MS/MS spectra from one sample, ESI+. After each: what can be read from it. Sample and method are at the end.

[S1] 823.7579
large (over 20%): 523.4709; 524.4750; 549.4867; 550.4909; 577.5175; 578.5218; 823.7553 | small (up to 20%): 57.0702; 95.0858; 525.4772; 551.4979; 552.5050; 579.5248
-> Unknown.

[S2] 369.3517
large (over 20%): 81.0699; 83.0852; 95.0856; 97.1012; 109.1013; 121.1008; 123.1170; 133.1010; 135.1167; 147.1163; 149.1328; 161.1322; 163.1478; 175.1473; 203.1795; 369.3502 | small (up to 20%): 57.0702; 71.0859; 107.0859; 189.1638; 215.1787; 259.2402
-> Ion formula C27H45+; adduct and structure open. Class: Steroids and steroid derivatives. Confidence 1.00.
Assigned peaks: 57.0702 C4H9+; 71.0859 C5H11+; 81.0699 C6H9+; 83.0852 C6H11+; 95.0856 C7H11+; 97.1012 C7H13+; 107.0859 C8H11+; 109.1013 C8H13+; 121.1008 C9H13+; 123.1170 C9H15+; 133.1010 C10H13+; 135.1167 C10H15+; 147.1163 C11H15+; 149.1328 C11H17+; 161.1322 C12H17+; 163.1478 C12H19+; 175.1473 C13H19+; 189.1638 C14H21+; 203.1795 C15H23+; 215.1787 C16H23+; 369.3502 C27H45+ precursor

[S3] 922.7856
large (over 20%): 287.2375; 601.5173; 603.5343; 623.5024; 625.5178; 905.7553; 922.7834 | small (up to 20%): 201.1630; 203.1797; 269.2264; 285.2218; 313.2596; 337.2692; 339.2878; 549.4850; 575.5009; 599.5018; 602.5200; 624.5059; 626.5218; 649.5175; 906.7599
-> triacylglycerol; TG 56:7; C59H100O6; [M+NH4]+.
Assigned peaks: 201.1630 C15H21+; 203.1797 C15H23+; 269.2264 C20H29+; 285.2218 C20H29O+; 287.2375 C20H31O+; 339.2878 C21H39O3+; 549.4850 C35H65O4+; 575.5009 C37H67O4+; 599.5018 C39H67O4+; 601.5173 C39H69O4+; 603.5343 C39H71O4+; 623.5024 C41H67O4+; 625.5178 C41H69O4+; 649.5175 C43H69O4+; 905.7553 C59H101O6+; 922.7834 C59H104NO6+ precursor

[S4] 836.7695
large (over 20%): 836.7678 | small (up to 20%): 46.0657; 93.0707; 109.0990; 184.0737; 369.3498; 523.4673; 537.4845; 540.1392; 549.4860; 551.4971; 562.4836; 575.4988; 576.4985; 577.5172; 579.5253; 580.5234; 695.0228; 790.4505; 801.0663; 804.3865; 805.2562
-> Formula only (level 4): ion C52H102NO6+; adduct uncertain.
Assigned peaks: 46.0657 C2H8N+; 93.0707 C7H9+; 184.0737 C9H12O4+•; 369.3498 C27H45+; 537.4845 C34H65O4+; 549.4860 C35H65O4+; 577.5172 C37H69O4+; 836.7678 C52H102NO6+ precursor

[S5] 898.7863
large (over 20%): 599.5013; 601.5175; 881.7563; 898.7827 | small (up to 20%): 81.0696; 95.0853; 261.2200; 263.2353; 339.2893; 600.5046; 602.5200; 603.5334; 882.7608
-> Lipid: TG 54:5 (C57H100O6, [M+NH4]+).
Assigned peaks: 263.2353 C18H31O+; 599.5013 C39H67O4+; 601.5175 C39H69O4+; 881.7563 C57H101O6+; 898.7827 C57H104NO6+ precursor

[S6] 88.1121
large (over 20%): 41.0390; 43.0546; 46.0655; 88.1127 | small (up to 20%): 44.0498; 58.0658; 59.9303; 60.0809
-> Best ion formula, uncertain: C5H14N+. Confidence 0.89.
Assigned peaks: 41.0390 C3H5+; 43.0546 C3H7+; 44.0498 C2H6N+; 46.0655 C2H8N+; 58.0658 C3H8N+; 60.0809 C3H10N+; 88.1127 C5H14N+ precursor

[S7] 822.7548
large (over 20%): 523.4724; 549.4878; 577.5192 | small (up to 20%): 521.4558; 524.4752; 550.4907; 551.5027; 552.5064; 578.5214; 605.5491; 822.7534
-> Lipid: TG 48:1 (C51H96O6, [M+NH4]+).
Assigned peaks: 521.4558 C33H61O4+; 523.4724 C33H63O4+; 549.4878 C35H65O4+; 551.5027 C35H67O4+; 577.5192 C37H69O4+; 822.7534 C51H100NO6+ precursor

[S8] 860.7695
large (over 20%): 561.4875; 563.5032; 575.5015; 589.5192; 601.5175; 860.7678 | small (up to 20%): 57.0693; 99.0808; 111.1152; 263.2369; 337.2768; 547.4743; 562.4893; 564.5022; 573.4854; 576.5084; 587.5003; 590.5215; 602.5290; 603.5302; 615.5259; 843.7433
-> Level 3: TG 51:3 | C54H98O6 | [M+NH4]+.
Assigned peaks: 57.0693 C4H9+; 263.2369 C18H31O+; 561.4875 C36H65O4+; 563.5032 C36H67O4+; 573.4854 C37H65O4+; 575.5015 C37H67O4+; 587.5003 C38H67O4+; 589.5192 C38H69O4+; 601.5175 C39H69O4+; 843.7433 C54H99O6+; 860.7678 C54H102NO6+ precursor

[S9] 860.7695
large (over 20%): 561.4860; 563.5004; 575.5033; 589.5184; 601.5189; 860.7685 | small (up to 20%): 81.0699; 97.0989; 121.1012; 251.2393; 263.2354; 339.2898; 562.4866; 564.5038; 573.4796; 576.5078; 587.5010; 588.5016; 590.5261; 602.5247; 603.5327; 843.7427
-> Lipid: TG 51:3 (C54H98O6, [M+NH4]+). Sum composition; the individual chains are not resolved.
Assigned peaks: 81.0699 C6H9+; 121.1012 C9H13+; 263.2354 C18H31O+; 561.4860 C36H65O4+; 563.5004 C36H67O4+; 575.5033 C37H67O4+; 587.5010 C38H67O4+; 589.5184 C38H69O4+; 590.5261 C38H70O4+•; 601.5189 C39H69O4+; 603.5327 C39H71O4+; 843.7427 C54H99O6+; 860.7685 C54H102NO6+ precursor

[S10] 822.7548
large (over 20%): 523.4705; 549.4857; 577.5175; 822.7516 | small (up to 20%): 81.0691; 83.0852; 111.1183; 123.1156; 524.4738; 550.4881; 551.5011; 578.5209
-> triacylglycerol; TG 48:1; C51H96O6; [M+NH4]+.
Assigned peaks: 523.4705 C33H63O4+; 549.4857 C35H65O4+; 551.5011 C35H67O4+; 577.5175 C37H69O4+; 822.7516 C51H100NO6+ precursor

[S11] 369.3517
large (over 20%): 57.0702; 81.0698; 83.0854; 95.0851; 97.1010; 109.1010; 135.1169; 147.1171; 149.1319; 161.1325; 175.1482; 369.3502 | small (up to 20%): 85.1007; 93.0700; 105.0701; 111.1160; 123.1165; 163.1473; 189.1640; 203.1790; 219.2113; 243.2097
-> Ion formula C27H45+; adduct and structure open. Confidence 1.00.
Assigned peaks: 57.0702 C4H9+; 81.0698 C6H9+; 83.0854 C6H11+; 85.1007 C6H13+; 93.0700 C7H9+; 95.0851 C7H11+; 97.1010 C7H13+; 105.0701 C8H9+; 109.1010 C8H13+; 111.1160 C8H15+; 123.1165 C9H15+; 135.1169 C10H15+; 147.1171 C11H15+; 149.1319 C11H17+; 161.1325 C12H17+; 163.1473 C12H19+; 175.1482 C13H19+; 189.1640 C14H21+; 203.1790 C15H23+; 219.2113 C16H27+; 243.2097 C18H27+; 369.3502 C27H45+ precursor

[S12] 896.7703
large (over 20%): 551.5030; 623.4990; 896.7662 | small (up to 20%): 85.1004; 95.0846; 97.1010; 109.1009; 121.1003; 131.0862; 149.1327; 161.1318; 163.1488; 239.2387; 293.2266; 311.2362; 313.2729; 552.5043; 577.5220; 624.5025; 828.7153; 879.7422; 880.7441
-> Level 3: TG 54:6 | C57H98O6 | [M+NH4]+.
Assigned peaks: 95.0846 C7H11+; 161.1318 C12H17+; 293.2266 C22H29+; 311.2362 C22H31O+; 313.2729 C19H37O3+; 551.5030 C35H67O4+; 879.7422 C57H99O6+; 896.7662 C57H102NO6+ precursor

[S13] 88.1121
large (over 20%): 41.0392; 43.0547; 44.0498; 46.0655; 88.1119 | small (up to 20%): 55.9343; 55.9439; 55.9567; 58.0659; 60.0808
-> Best ion formula, uncertain: C5H14N+. Confidence 0.89.
Assigned peaks: 41.0392 C3H5+; 43.0547 C3H7+; 44.0498 C2H6N+; 46.0655 C2H8N+; 58.0659 C3H8N+; 60.0808 C3H10N+; 88.1119 C5H14N+ precursor

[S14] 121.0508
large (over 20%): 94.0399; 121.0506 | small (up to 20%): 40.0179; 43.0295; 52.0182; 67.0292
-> Level 2: Purine | C5H4N4 | [M+H]+ | n1cnc2[nH]cnc2c1 Regioisomers cannot be ruled out by MS2. Belongs to Imidazopyrimidines. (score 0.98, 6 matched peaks).
Assigned peaks: 40.0179 C2H2N+; 52.0182 C3H2N+; 67.0292 C3H3N2+; 94.0399 C4H4N3+; 121.0506 C5H5N4+ precursor

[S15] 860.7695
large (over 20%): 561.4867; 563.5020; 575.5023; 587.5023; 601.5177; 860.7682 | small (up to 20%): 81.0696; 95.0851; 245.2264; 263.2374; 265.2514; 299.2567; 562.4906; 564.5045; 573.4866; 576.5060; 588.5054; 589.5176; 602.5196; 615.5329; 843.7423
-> triacylglycerol; TG 51:3; C54H98O6; [M+NH4]+. Sum composition; the individual chains are not resolved.
Assigned peaks: 263.2374 C18H31O+; 561.4867 C36H65O4+; 563.5020 C36H67O4+; 575.5023 C37H67O4+; 587.5023 C38H67O4+; 589.5176 C38H69O4+; 601.5177 C39H69O4+; 843.7423 C54H99O6+; 860.7682 C54H102NO6+ precursor

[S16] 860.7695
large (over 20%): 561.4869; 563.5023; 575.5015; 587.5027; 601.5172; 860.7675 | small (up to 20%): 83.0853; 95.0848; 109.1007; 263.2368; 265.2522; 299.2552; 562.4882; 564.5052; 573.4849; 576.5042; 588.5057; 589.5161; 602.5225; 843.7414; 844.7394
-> Lipid: TG 51:3 (C54H98O6, [M+NH4]+). Sum composition; the individual chains are not resolved.
Assigned peaks: 263.2368 C18H31O+; 561.4869 C36H65O4+; 563.5023 C36H67O4+; 575.5015 C37H67O4+; 587.5027 C38H67O4+; 589.5161 C38H69O4+; 601.5172 C39H69O4+; 843.7414 C54H99O6+; 860.7675 C54H102NO6+ precursor

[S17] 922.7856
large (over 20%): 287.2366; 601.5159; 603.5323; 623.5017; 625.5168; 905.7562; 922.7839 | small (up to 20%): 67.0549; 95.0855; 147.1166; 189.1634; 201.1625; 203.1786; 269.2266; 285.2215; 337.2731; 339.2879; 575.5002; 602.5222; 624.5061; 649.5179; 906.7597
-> [M+NH4]+ of TG 56:7, C59H100O6 (rule-based lipid annotation).
Assigned peaks: 67.0549 C5H7+; 95.0855 C7H11+; 147.1166 C11H15+; 189.1634 C14H21+; 203.1786 C15H23+; 269.2266 C20H29+; 285.2215 C20H29O+; 287.2366 C20H31O+; 337.2731 C21H37O3+; 339.2879 C21H39O3+; 575.5002 C37H67O4+; 601.5159 C39H69O4+; 603.5323 C39H71O4+; 623.5017 C41H67O4+; 625.5168 C41H69O4+; 649.5179 C43H69O4+; 905.7562 C59H101O6+; 922.7839 C59H104NO6+ precursor

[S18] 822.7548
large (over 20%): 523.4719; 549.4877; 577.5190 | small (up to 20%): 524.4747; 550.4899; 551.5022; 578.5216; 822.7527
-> Level 3: TG 48:1 | C51H96O6 | [M+NH4]+.
Assigned peaks: 523.4719 C33H63O4+; 549.4877 C35H65O4+; 551.5022 C35H67O4+; 577.5190 C37H69O4+; 822.7527 C51H100NO6+ precursor

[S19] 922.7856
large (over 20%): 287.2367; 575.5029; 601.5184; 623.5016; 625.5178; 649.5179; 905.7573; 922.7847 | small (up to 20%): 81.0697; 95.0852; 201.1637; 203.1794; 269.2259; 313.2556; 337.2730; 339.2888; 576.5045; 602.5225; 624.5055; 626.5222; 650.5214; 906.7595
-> Lipid: TG 56:7 (C59H100O6, [M+NH4]+).
Assigned peaks: 81.0697 C6H9+; 95.0852 C7H11+; 203.1794 C15H23+; 269.2259 C20H29+; 287.2367 C20H31O+; 337.2730 C21H37O3+; 339.2888 C21H39O3+; 575.5029 C37H67O4+; 601.5184 C39H69O4+; 623.5016 C41H67O4+; 625.5178 C41H69O4+; 649.5179 C43H69O4+; 905.7573 C59H101O6+; 922.7847 C59H104NO6+ precursor

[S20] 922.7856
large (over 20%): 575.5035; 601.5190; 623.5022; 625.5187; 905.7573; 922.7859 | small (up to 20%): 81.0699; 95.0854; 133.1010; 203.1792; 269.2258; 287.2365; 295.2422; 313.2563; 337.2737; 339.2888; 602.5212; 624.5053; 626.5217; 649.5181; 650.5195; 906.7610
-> Lipid: TG 56:7 (C59H100O6, [M+NH4]+). Only the total of carbons and double bonds is known.
Assigned peaks: 81.0699 C6H9+; 95.0854 C7H11+; 203.1792 C15H23+; 269.2258 C20H29+; 287.2365 C20H31O+; 295.2422 C22H31+; 337.2737 C21H37O3+; 339.2888 C21H39O3+; 575.5035 C37H67O4+; 601.5190 C39H69O4+; 623.5022 C41H67O4+; 625.5187 C41H69O4+; 649.5181 C43H69O4+; 905.7573 C59H101O6+; 922.7859 C59H104NO6+ precursor

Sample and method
Organism: Homo sapiens
Instrument: 6545 Q-TOF LC/MS
Dose: 30 uL injection
Project: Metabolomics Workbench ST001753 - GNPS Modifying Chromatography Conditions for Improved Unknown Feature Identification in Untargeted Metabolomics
